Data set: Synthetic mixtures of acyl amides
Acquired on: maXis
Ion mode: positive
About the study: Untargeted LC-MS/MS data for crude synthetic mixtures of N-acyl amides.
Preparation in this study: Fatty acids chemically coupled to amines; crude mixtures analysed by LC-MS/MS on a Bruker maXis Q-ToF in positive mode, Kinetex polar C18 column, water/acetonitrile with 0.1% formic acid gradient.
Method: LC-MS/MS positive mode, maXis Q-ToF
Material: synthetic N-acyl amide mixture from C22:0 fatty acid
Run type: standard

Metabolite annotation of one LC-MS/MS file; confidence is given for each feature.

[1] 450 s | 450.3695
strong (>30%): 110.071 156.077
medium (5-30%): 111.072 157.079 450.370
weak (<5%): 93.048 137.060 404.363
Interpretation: C26H47N3O3, seen as [M+H]+. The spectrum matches His-C20:0, CCCCCCCCCCCCCCCCCCCC(=O)NC(Cc1ncc[nH]1)C(=O)O (MSI level 2). Branching and double-bond position are not determined by this spectrum.
Peak assignments: m/z 110.071 C5H8N3+; m/z 156.077 C6H10N3O2+; m/z 404.363 C25H46N3O+ loss of CH2O2; m/z 450.370 C26H48N3O3+ precursor

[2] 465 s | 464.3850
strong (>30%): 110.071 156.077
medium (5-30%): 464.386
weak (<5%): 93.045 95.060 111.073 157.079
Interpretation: Level 2: His-C21:0 | C27H49N3O3 | [M+H]+ | CCCCCCCCCCCCCCCCCCCCC(=O)NC(Cc1ncc[nH]1)C(=O)O Chain, branch and double-bond positions are not determined.
Peak assignments: m/z 93.045 C5H5N2+; m/z 95.060 C5H7N2+; m/z 110.071 C5H8N3+; m/z 156.077 C6H10N3O2+; m/z 464.386 C27H50N3O3+ precursor

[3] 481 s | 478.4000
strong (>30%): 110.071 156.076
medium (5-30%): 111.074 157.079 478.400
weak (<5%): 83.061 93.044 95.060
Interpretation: [M+H]+ of C28H51N3O3; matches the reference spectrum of C(CCCCCCC)CCCCCCCCCCCCCC(=O)NC(Cc1ncc[nH]1)C(=O)O. The spectrum does not place double bonds or branches.
Peak assignments: m/z 83.061 C4H7N2+; m/z 93.044 C5H5N2+; m/z 95.060 C5H7N2+; m/z 110.071 C5H8N3+; m/z 156.076 C6H10N3O2+; m/z 478.400 C28H52N3O3+ precursor

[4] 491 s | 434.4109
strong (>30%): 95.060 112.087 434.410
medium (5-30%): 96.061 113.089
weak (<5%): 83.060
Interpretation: Ion C27H52N3O+, likely [M+H]+ of C27H51N3O; structure open. Class: Fatty Acyls. (p = 1.00).
Peak assignments: m/z 95.060 C5H7N2+; m/z 112.087 C5H10N3+; m/z 434.410 C27H52N3O+ precursor
Ranked candidates for C27H51N3O [M+H]+: histamine-C22:0, CCCCCCCCCCCCCCCCCCCCCC(=O)NCCc1ncc[nH]1: 0.14; other: 0.86

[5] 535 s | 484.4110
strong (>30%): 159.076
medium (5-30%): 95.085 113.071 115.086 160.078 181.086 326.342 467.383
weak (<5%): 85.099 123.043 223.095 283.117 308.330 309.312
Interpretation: [M+H]+, C27H53N3O4, CCCCCCCCCCCCCCCCCCCCC(=O)NC(CCCNC(N)=O)C(=O)O, Citrulline-C21:0 [level 2] Chain isomers are possible.
Peak assignments: m/z 95.085 C7H11+; m/z 113.071 C5H9N2O+; m/z 115.086 C5H11N2O+; m/z 159.076 C6H11N2O3+; m/z 308.330 C21H42N+; m/z 326.342 C21H44NO+; m/z 467.383 C27H51N2O4+ loss of NH3

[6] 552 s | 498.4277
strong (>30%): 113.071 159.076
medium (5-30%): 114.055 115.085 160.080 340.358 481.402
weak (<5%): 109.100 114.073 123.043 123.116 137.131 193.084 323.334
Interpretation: The ion is C28H56N3O4+. Class: Carboxylic acids and derivatives. (p = 0.99).
Peak assignments: m/z 113.071 C5H9N2O+; m/z 114.055 C5H8NO2+; m/z 159.076 C6H11N2O3+; m/z 340.358 C22H46NO+

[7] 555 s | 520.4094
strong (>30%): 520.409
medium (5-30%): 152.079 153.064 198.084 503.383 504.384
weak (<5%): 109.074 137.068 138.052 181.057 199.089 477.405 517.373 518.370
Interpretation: Ion C28H55N3NaO4+, likely [M+Na]+ of C28H55N3O4; structure open. Class: Carboxylic acids and derivatives. (p = 0.92).
Peak assignments: m/z 109.074 C4H10N2Na+; m/z 137.068 C5H10N2NaO+; m/z 138.052 C5H9NNaO2+; m/z 152.079 C5H11N3NaO+; m/z 153.064 C5H10N2NaO2+; m/z 181.057 C6H10N2NaO3+; m/z 198.084 C6H13N3NaO3+; m/z 520.409 C28H55N3NaO4+ precursor
Ranked candidates for C28H55N3O4 [M+Na]+: Citrulline-C22:0, CCCCCCCCCCCCCCCCCCCCCC(=O)NC(CCCNC(N)=O)C(=O)O (in silico): 0.19; other: 0.81

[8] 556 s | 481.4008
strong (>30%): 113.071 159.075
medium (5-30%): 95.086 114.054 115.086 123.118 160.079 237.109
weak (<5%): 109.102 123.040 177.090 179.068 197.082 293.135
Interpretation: The ion is C28H53N2O4+. This ion alone may not settle the call. (p = 0.96).
Peak assignments: m/z 113.071 C5H9N2O+; m/z 114.054 C5H8NO2+; m/z 115.086 C5H11N2O+; m/z 159.075 C6H11N2O3+; m/z 177.090 C11H13O2+

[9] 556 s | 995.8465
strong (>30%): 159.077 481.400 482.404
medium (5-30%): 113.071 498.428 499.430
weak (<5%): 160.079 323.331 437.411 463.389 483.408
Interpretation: Ion C56H111N6O8+, likely [2M+H]+ of C28H55N3O4; structure open. Class: Carboxylic acids and derivatives. This ion alone may not settle the call. (p = 0.91).
Peak assignments: m/z 113.071 C5H9N2O+; m/z 159.077 C6H11N2O3+

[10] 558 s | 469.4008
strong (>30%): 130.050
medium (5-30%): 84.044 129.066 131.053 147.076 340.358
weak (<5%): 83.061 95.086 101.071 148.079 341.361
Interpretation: The ion is C27H53N2O4+. Class: Carboxylic acids and derivatives. (p = 0.99).
Peak assignments: m/z 84.044 C4H6NO+; m/z 101.071 C4H9N2O+; m/z 129.066 C5H9N2O2+; m/z 130.050 C5H8NO3+; m/z 147.076 C5H11N2O3+

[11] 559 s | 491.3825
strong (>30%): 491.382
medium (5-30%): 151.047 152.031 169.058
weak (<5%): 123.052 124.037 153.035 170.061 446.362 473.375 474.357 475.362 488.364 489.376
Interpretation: Ion C27H52N2NaO4+, likely [M+Na]+ of C27H52N2O4; structure open. Class: Carboxylic acids and derivatives. (p = 0.99).
Peak assignments: m/z 124.037 C4H7NNaO2+; m/z 151.047 C5H8N2NaO2+; m/z 152.031 C5H7NNaO3+; m/z 169.058 C5H10N2NaO3+
Ranked candidates for C27H52N2O4 [M+Na]+: Gln-C22:0, CCCCCCCCCCCCCCCCCCCCCC(=O)NC(CCC(N)=O)C(=O)O (in silico): 0.21; other: 0.79

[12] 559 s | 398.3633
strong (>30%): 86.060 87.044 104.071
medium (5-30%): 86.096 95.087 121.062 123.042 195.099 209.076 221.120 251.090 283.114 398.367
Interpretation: Ion C24H48NO3+, likely [M+H]+ of C24H47NO3; structure open. (p = 0.98).
Peak assignments: m/z 86.060 C4H8NO+; m/z 86.096 C5H12N+; m/z 87.044 C4H7O2+; m/z 104.071 C4H10NO2+; m/z 398.367 C24H48NO3+ precursor
Ranked candidates for C24H47NO3 [M+H]+: GABA-C20:0, CCCCCCCCCCCCCCCCCCCC(=O)NCCCC(=O)O (in silico): 0.10; other: 0.90

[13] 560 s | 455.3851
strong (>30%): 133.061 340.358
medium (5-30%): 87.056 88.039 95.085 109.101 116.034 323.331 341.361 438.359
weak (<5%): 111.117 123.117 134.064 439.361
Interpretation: Ion C26H51N2O4+, likely [M+H]+ of C26H50N2O4; structure open. Class: Carboxylic acids and derivatives. (p = 1.00).
Peak assignments: m/z 87.056 C3H7N2O+; m/z 88.039 C3H6NO2+; m/z 95.085 C7H11+; m/z 109.101 C8H13+; m/z 116.034 C4H6NO3+; m/z 123.117 C9H15+; m/z 133.061 C4H9N2O3+
Ranked candidates for C26H50N2O4 [M+H]+: 4-amino-2-(docosanoylamino)-4-oxobutanoic acid, CCCCCCCCCCCCCCCCCCCCCC(=O)NC(CC(N)=O)C(=O)O (in silico): 0.11; other: 0.89

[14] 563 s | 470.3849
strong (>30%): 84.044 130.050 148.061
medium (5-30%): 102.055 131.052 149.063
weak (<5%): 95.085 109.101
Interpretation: The ion is C27H52NO5+. Class: Carboxylic acids and derivatives. (p = 1.00).
Peak assignments: m/z 84.044 C4H6NO+; m/z 95.085 C7H11+; m/z 102.055 C4H8NO2+; m/z 130.050 C5H8NO3+; m/z 148.061 C5H10NO4+

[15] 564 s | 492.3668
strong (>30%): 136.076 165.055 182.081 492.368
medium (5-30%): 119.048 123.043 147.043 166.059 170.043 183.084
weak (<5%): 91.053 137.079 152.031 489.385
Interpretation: Ion C27H51NNaO5+, likely [M+Na]+ of C27H51NO5; structure open. Class: Carboxylic acids and derivatives. This ion alone may not settle the call. (p = 0.93).
Peak assignments: m/z 91.053 C7H7+; m/z 119.048 C8H7O+; m/z 136.076 C8H10NO+; m/z 147.043 C9H7O2+; m/z 152.031 C5H7NNaO3+; m/z 165.055 C9H9O3+; m/z 170.043 C5H9NNaO4+; m/z 182.081 C9H12NO3+; m/z 492.368 C27H51NNaO5+ precursor

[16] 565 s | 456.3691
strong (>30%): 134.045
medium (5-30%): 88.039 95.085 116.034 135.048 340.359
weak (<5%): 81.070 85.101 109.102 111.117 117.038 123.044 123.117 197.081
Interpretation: Ion C26H50NO5+, likely [M+H]+ of C26H49NO5; structure open. Class: Carboxylic acids and derivatives. (p = 0.98).
Peak assignments: m/z 88.039 C3H6NO2+; m/z 95.085 C7H11+; m/z 109.102 C8H13+; m/z 116.034 C4H6NO3+; m/z 134.045 C4H8NO4+

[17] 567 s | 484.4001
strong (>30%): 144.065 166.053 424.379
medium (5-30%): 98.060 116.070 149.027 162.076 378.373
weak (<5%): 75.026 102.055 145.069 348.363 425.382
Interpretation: The ion is C28H54NO5+. Class: Fatty Acyls. (p = 0.99).
Peak assignments: m/z 98.060 C5H8NO+; m/z 116.070 C5H10NO2+; m/z 144.065 C6H10NO3+; m/z 162.076 C6H12NO4+; m/z 378.373 C25H48NO+; m/z 424.379 C26H50NO3+ loss of C2H4O2

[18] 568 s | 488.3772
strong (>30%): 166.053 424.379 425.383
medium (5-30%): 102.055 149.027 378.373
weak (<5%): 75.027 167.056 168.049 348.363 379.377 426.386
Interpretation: Ion C27H54NO4S+, likely [M+H]+ of C27H53NO4S; structure open. Class: Carboxylic acids and derivatives. (p = 0.96).
Peak assignments: m/z 102.055 C4H8NO2+; m/z 149.027 C5H9O3S+; m/z 166.053 C5H12NO3S+; m/z 378.373 C25H48NO+; m/z 424.379 C26H50NO3+ loss of CH4OS
Ranked candidates for C27H53NO4S [M+H]+: CCCCCCCCCCCCCCCCCCCCCC(=O)NC(CCS(C)=O)C(=O)O (in silico): 0.19; other: 0.81

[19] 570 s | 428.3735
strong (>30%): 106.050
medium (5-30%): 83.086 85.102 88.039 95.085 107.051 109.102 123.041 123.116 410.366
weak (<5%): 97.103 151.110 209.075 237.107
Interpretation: The ion is C25H50NO4+. Class: Carboxylic acids and derivatives. (p = 1.00).
Peak assignments: m/z 83.086 C6H11+; m/z 85.102 C6H13+; m/z 88.039 C3H6NO2+; m/z 95.085 C7H11+; m/z 106.050 C3H8NO3+; m/z 109.102 C8H13+; m/z 123.116 C9H15+

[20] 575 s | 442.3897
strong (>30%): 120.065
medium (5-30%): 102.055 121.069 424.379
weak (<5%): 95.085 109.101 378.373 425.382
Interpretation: The ion is C26H52NO4+. Class: Carboxylic acids and derivatives. (p = 1.00).
Peak assignments: m/z 102.055 C4H8NO2+; m/z 120.065 C4H10NO3+; m/z 424.379 C26H50NO3+ loss of H2O

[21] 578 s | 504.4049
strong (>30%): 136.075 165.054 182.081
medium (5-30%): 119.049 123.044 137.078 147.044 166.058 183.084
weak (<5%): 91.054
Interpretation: C31H53NO4, [M+H]+, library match (level 2). SMILES CCCCCCCCCCCCCCCCCCCCCC(=O)NC(Cc1ccc(O)cc1)C(=O)O Branching and double-bond position are not determined by this spectrum.
Peak assignments: m/z 91.054 C7H7+; m/z 119.049 C8H7O+; m/z 136.075 C8H10NO+; m/z 147.044 C9H7O2+; m/z 165.054 C9H9O3+; m/z 182.081 C9H12NO3+

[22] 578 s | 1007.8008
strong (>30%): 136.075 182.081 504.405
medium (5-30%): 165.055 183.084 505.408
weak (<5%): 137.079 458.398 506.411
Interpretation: The ion is C62H107N2O8+. Class: Carboxylic acids and derivatives. (p = 0.96).
Peak assignments: m/z 136.075 C8H10NO+; m/z 165.055 C9H9O3+; m/z 182.081 C9H12NO3+; m/z 504.405 C31H54NO4+
Ranked candidates for C31H53NO4 [2M+H]+: 2-(docosanoylamino)-3-(4-hydroxyphenyl)propanoic acid, CCCCCCCCCCCCCCCCCCCCCC(=O)NC(Cc1ccc(O)cc1)C(=O)O (in silico): 0.20; 2-amino-3-(4-docosanoyloxyphenyl)propanoic acid, CCCCCCCCCCCCCCCCCCCCCC(=O)Oc1ccc(CC(N)C(=O)O)cc1: 0.05; other: 0.75

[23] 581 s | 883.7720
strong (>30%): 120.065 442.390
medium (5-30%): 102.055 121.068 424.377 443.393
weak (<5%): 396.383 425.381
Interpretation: The ion is C52H103N2O8+. Class: Carboxylic acids and derivatives. (p = 0.93).
Peak assignments: m/z 102.055 C4H8NO2+; m/z 120.065 C4H10NO3+; m/z 424.377 C26H50NO3+; m/z 442.390 C26H52NO4+

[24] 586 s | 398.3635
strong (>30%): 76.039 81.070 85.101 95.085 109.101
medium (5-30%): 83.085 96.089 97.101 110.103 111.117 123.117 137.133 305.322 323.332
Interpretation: Neutral formula C24H47NO3 ([M+H]+); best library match N-docosanoylglycine, SMILES CCCCCCCCCCCCCCCCCCCCCC(=O)NCC(=O)O. Branching and double-bond position are not determined by this spectrum. Belongs to Organic acids and derivatives > Carboxylic acids and derivatives.
Peak assignments: m/z 76.039 C2H6NO2+; m/z 81.070 C6H9+; m/z 83.085 C6H11+; m/z 85.101 C6H13+; m/z 95.085 C7H11+; m/z 97.101 C7H13+; m/z 109.101 C8H13+; m/z 111.117 C8H15+; m/z 123.117 C9H15+

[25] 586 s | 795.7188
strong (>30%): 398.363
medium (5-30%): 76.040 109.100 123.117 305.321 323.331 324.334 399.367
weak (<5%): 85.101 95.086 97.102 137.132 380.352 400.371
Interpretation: The ion is C48H95N2O6+. (p = 0.98).
Peak assignments: m/z 76.040 C2H6NO2+; m/z 95.086 C7H11+; m/z 109.100 C8H13+; m/z 123.117 C9H15+; m/z 323.331 C22H43O+; m/z 398.363 C24H48NO3+

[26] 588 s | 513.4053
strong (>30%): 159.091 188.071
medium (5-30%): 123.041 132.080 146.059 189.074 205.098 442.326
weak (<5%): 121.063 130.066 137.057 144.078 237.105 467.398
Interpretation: C32H52N2O3, [M+H]+, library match (level 2). SMILES CCCCCCCCCCCCCCCCCCCCC(=O)NC(Cc1c[nH]c2ccccc12)C(=O)O Branching and double-bond position are not determined by this spectrum.
Peak assignments: m/z 132.080 C9H10N+; m/z 146.059 C9H8NO+; m/z 159.091 C10H11N2+; m/z 188.071 C11H10NO2+; m/z 467.398 C31H51N2O+ loss of CH2O2

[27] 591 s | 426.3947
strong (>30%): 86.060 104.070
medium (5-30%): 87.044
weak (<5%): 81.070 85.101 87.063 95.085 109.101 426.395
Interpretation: The ion is C26H52NO3+. Class: Carboxylic acids and derivatives. Possibly formed in the source. (p = 1.00).
Peak assignments: m/z 86.060 C4H8NO+; m/z 87.044 C4H7O2+; m/z 95.085 C7H11+; m/z 104.070 C4H10NO2+; m/z 426.395 C26H52NO3+ precursor

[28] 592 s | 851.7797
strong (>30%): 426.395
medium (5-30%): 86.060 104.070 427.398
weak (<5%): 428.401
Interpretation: The ion is C52H103N2O6+. (p = 0.96).
Peak assignments: m/z 86.060 C4H8NO+; m/z 104.070 C4H10NO2+; m/z 426.395 C26H52NO3+

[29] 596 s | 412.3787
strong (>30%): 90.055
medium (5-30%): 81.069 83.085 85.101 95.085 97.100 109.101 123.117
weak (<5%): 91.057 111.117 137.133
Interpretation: The ion is C25H50NO3+. Class: Carboxylic acids and derivatives. (p = 1.00).
Peak assignments: m/z 81.069 C6H9+; m/z 83.085 C6H11+; m/z 85.101 C6H13+; m/z 90.055 C3H8NO2+; m/z 95.085 C7H11+; m/z 97.100 C7H13+; m/z 109.101 C8H13+; m/z 123.117 C9H15+

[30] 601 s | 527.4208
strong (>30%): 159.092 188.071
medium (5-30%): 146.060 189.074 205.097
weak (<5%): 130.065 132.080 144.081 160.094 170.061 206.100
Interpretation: Level 2: C33H54N2O3 | [M+H]+ | CCCCCCCCCCCCCCCCCCCCCC(=O)NC(Cc1c[nH]c2ccccc12)C(=O)O The spectrum does not place double bonds or branches.
Peak assignments: m/z 130.065 C9H8N+; m/z 132.080 C9H10N+; m/z 144.081 C10H10N+; m/z 146.060 C9H8NO+; m/z 159.092 C10H11N2+; m/z 170.061 C11H8NO+; m/z 188.071 C11H10NO2+; m/z 205.097 C11H13N2O2+

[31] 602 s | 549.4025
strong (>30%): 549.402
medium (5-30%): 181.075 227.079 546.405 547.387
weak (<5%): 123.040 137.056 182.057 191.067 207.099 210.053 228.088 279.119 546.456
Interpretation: Ion C33H54N2NaO3+, likely [M+Na]+ of C33H54N2O3; structure open. Class: Carboxylic acids and derivatives. This ion alone may not settle the call. (p = 0.93).
Peak assignments: m/z 137.056 C6H10NaO2+; m/z 181.075 C12H9N2+; m/z 182.057 C10H9NNaO+; m/z 191.067 C9H12NaO3+; m/z 207.099 C10H16NaO3+; m/z 210.053 C11H9NNaO2+; m/z 227.079 C11H12N2NaO2+; m/z 549.402 C33H54N2NaO3+ precursor

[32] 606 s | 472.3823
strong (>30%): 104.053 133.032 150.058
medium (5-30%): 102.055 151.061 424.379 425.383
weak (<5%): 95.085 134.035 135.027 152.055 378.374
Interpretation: The ion is C27H54NO3S+. Class: Carboxylic acids and derivatives. (p = 1.00).
Peak assignments: m/z 102.055 C4H8NO2+; m/z 104.053 C4H10NS+; m/z 133.032 C5H9O2S+; m/z 150.058 C5H12NO2S+; m/z 424.379 C26H50NO3+ loss of CH4S

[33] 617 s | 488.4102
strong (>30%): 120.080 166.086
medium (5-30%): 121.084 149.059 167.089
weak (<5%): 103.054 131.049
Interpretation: Putatively Phe-C22:0 (C31H53NO3, [M+H]+): CCCCCCCCCCCCCCCCCCCCCC(=O)NC(Cc1ccccc1)C(=O)O Chain isomers are possible.
Peak assignments: m/z 103.054 C8H7+; m/z 120.080 C8H10N+; m/z 131.049 C9H7O+; m/z 149.059 C9H9O2+; m/z 166.086 C9H12NO2+

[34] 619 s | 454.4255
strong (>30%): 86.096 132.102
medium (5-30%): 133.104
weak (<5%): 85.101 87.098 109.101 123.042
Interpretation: C28H55NO3, [M+H]+, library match (level 2). SMILES CCCCCCCCCCCCCCCCCCCCCC(=O)NC(CC(C)C)C(=O)O Branching and double-bond position are not determined by this spectrum.
Peak assignments: m/z 85.101 C6H13+; m/z 86.096 C5H12N+; m/z 109.101 C8H13+; m/z 132.102 C6H14NO2+

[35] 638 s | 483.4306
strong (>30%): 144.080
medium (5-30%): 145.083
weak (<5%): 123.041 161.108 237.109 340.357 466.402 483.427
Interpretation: Putatively Tryptamide 482.4 (C32H54N2O, [M+H]+): CCCCCCCCCCCCCCCCCCCCCC(=O)NCCc1c[nH]c2ccccc12 Branching and double-bond position are not determined by this spectrum. (Indoles and derivatives).
Peak assignments: m/z 144.080 C10H10N+; m/z 161.108 C10H13N2+; m/z 340.357 C22H46NO+; m/z 466.402 C32H52NO+ loss of NH3; m/z 483.427 C32H55N2O+ precursor
